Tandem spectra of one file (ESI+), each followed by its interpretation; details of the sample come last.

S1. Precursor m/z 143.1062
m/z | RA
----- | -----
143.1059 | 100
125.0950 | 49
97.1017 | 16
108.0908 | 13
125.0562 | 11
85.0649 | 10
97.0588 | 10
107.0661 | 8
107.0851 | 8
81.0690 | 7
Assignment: Ion C8H15O2+, likely [M+H]+ of C8H14O2; structure open. Elutes at 1.3 min.
Ranked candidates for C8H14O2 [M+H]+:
- gamma-Octanolactone, CCCCC1CCC(=O)O1: 8%
- 3,6-Octanedione, CCC(=O)CCC(=O)CC: 4%
- 6-methylheptane-2,5-dione, CC(=O)CCC(=O)C(C)C: 4%
- 3-methylheptane-2,6-dione, CC(=O)CCC(C)C(C)=O: 3%
- 2,5-Octanedione, CCCC(=O)CCC(C)=O: 3%
- something else: 78%

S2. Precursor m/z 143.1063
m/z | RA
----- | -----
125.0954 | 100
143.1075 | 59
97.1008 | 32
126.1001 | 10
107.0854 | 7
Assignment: The ion is C8H15O2+. Class: Lactones. Elutes at 2.7 min.

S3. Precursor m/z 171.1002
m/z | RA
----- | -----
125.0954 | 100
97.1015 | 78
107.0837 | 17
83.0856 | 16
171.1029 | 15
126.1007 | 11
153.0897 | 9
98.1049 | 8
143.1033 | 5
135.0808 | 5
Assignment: The ion is C9H15O3+. Elutes at 3.1 min.
Ranked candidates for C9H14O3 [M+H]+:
- 3-butyl-3-methyloxolane-2,5-dione, CCCCC1(C)CC(=O)OC1=O: 5%
- 3,3,4,4-tetramethyloxane-2,6-dione, CC1(C)CC(=O)OC(=O)C1(C)C: 5%
- 3-methyl-3-propyloxane-2,6-dione, CCCC1(C)CCC(=O)OC1=O: 3%
- something else: 87%

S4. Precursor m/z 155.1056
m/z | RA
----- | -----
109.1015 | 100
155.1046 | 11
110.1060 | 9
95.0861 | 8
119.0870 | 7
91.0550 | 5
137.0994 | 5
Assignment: Ion C9H15O2+, likely [M+H]+ of C9H14O2; structure open. Elutes at 3.3 min.
Ranked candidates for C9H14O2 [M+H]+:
- 2-nonen-4-olide, CCCCCC1C=CC(=O)O1: 43%
- 2-butan-2-yl-2,3-dihydropyran-6-one, CCC(C)C1CC=CC(=O)O1: 5%
- 2-butyl-3-methyl-2H-furan-5-one, CCCCC1OC(=O)C=C1C: 3%
- something else: 49%

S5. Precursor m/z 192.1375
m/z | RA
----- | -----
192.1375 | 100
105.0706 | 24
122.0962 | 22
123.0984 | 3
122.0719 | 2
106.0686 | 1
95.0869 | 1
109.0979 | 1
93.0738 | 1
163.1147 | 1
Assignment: Ion C12H18NO+, likely [M+H]+ of C12H17NO; structure open. Elutes at 3.9 min.
Ranked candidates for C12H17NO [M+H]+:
- N-Phenethylisobutyramide, CC(C)C(=O)NCCc1ccccc1: 24%
- C4 0 N-Acyl 2-phenylethylamine, CCCC(=O)NCCc1ccccc1: 13%
- something else: 63%

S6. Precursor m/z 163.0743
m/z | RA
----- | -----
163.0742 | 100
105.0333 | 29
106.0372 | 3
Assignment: The ion is C10H11O2+. Elutes at 4.0 min.
Ranked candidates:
- Allyl benzoate, C=CCOC(=O)c1ccccc1 as [M+H]+: 38%
- Benzoylacetone, CC(=O)CC(=O)c1ccccc1 as [M+H]+: 11%
- 3-hydroxypropyl benzoate, O=C(OCCCO)c1ccccc1 as [M+H-H2O]+: 6%
- something else: 45%

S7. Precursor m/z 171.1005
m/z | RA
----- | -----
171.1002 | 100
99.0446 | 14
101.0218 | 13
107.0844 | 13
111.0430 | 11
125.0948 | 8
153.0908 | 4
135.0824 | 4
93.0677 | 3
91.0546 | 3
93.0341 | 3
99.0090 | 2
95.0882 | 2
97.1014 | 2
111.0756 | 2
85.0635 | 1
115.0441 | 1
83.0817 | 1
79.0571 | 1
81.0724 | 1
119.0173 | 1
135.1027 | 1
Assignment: The ion is C9H15O3+. Elutes at 4.0 min.

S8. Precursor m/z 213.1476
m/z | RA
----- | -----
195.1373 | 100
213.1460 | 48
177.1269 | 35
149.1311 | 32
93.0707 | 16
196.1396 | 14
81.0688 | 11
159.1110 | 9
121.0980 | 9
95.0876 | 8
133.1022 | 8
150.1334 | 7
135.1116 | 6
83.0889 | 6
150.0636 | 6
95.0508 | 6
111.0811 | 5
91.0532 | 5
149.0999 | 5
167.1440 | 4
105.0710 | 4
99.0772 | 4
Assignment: The ion is C12H21O3+. Elutes at 4.2 min.

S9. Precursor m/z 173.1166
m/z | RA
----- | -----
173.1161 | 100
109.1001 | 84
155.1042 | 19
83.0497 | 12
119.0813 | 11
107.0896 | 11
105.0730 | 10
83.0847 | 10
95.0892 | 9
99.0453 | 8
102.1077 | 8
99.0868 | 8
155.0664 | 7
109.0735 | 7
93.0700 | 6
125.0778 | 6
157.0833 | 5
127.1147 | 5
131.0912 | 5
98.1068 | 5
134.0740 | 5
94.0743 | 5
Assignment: Ion C9H17O3+, likely [M+H]+ of C9H16O3; structure open. Elutes at 4.2 min.
Ranked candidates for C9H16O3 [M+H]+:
- 3-hydroxy-2,5-dimethylcyclohexane-1-carboxylic acid, CC1CC(O)C(C)C(C(=O)O)C1: 6%
- 5-(1-hydroxy-2-methylpropan-2-yl)-3-methyloxolan-2-one, CC1CC(C(C)(C)CO)OC1=O: 5%
- something else: 89%

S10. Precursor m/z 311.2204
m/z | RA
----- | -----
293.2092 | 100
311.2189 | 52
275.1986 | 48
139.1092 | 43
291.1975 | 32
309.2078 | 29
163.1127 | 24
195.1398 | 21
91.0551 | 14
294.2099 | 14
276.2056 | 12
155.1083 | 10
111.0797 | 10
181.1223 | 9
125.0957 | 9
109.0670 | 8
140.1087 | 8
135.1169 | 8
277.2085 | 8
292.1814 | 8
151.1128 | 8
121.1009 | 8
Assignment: The ion is C18H31O4+. Elutes at 4.3 min.

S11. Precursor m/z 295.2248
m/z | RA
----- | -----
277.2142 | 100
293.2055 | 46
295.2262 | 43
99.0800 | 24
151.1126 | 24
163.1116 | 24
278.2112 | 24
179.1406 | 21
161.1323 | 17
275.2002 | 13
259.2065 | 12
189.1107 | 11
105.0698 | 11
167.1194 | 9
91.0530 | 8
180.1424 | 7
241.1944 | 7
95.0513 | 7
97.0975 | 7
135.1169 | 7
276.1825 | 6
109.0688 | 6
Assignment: The ion is C18H31O3+. Elutes at 4.3 min.

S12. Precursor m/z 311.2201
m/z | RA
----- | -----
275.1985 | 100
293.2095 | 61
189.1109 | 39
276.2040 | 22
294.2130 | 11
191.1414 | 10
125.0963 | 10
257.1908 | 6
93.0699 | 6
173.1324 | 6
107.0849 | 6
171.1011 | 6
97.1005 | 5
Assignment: The ion is C18H31O4+. Elutes at 4.9 min.

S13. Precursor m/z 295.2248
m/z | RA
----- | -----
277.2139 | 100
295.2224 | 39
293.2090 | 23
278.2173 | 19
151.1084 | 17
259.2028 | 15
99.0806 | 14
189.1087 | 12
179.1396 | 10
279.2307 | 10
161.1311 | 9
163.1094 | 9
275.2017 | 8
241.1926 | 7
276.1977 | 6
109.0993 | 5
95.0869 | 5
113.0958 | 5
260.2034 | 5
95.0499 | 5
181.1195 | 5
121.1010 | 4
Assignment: The ion is C18H31O3+. Class: Fatty Acyls. Elutes at 5.1 min.

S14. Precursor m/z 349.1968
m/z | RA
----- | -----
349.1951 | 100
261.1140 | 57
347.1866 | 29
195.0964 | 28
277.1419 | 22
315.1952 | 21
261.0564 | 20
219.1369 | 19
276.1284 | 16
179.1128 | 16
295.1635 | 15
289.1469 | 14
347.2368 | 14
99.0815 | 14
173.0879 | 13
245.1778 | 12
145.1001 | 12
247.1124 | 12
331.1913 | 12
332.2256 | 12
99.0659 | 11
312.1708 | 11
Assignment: Unassigned. Elutes at 5.2 min.

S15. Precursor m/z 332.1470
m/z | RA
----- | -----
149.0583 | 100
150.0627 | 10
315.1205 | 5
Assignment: [M+NH4]+ of C18H18O5: Diethylene glycol dibenzoate, O=C(OCCOCCOC(=O)c1ccccc1)c1ccccc1. Class: Benzene and substituted derivatives. Elutes at 5.5 min.
Ranked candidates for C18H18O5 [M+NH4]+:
- Diethylene glycol dibenzoate, O=C(OCCOCCOC(=O)c1ccccc1)c1ccccc1: 97%
- something else: 3%

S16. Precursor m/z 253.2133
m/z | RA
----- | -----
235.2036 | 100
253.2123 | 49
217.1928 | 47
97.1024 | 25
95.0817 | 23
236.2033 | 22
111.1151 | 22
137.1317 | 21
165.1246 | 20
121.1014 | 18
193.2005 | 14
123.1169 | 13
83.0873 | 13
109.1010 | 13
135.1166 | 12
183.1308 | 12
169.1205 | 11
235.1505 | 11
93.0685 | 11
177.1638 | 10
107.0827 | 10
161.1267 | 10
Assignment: The ion is C16H29O2+. Elutes at 5.6 min.

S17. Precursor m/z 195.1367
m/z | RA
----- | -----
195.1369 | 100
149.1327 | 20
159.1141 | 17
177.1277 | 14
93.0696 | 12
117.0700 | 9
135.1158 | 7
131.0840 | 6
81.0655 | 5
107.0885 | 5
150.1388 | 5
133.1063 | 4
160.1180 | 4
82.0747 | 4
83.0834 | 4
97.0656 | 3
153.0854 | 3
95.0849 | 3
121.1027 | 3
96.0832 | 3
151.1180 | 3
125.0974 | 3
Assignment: The ion is C12H19O2+. Elutes at 6.0 min.

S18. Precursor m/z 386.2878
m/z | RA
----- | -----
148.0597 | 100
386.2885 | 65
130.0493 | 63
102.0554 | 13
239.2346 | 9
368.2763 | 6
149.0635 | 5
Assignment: [M+H]+ of C21H39NO5; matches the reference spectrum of CCCCCCCCCCCCCCCC(=O)NC(CCC(=O)O)C(=O)O. Chain isomers are possible. Elutes at 6.4 min.

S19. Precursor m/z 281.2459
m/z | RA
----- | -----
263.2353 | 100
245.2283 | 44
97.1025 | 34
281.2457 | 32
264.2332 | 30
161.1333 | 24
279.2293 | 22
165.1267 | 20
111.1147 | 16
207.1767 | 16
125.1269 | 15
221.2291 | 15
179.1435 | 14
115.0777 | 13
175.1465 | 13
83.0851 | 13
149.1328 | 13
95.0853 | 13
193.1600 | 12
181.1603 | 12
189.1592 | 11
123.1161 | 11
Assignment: The ion is C18H33O2+. Class: Fatty Acyls. Elutes at 6.8 min.

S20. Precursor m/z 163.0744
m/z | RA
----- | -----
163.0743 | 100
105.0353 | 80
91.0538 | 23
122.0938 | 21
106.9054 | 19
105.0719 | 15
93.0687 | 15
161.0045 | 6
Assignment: The ion is C10H11O2+. May be an in-source fragment. Elutes at 6.9 min.

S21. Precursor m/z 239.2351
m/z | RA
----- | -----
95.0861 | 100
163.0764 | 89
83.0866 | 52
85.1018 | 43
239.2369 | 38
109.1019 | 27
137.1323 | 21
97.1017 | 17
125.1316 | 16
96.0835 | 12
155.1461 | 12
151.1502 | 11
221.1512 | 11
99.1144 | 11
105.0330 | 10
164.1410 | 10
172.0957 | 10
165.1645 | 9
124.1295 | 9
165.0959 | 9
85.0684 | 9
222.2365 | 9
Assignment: The ion is C16H31O+. Class: Fatty Acyls. Elutes at 7.6 min.

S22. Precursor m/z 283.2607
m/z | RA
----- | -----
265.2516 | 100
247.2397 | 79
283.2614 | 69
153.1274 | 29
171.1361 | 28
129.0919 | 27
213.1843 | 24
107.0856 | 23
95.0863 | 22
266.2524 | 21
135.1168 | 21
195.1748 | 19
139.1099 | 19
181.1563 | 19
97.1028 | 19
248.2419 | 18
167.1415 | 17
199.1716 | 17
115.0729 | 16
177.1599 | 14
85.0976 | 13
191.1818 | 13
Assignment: The ion is C18H35O2+. Elutes at 7.7 min.

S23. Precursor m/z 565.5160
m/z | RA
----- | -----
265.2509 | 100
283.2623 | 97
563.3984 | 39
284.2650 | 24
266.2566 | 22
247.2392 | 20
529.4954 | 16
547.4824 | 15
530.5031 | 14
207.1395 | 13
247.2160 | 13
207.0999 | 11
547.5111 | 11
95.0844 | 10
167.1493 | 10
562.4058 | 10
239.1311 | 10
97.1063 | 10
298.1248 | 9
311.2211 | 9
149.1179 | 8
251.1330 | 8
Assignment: The ion is C36H69O4+. Elutes at 7.8 min.

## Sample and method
Sample origin: Homo sapiens
Instrument: maXis
Sample metadata: clinical group: deceased; method: reverse phase C18, positive ESI, maXis II; material: skin swab; treatment: decomposition of donor body outdoors; extract: 80% methanol
Study: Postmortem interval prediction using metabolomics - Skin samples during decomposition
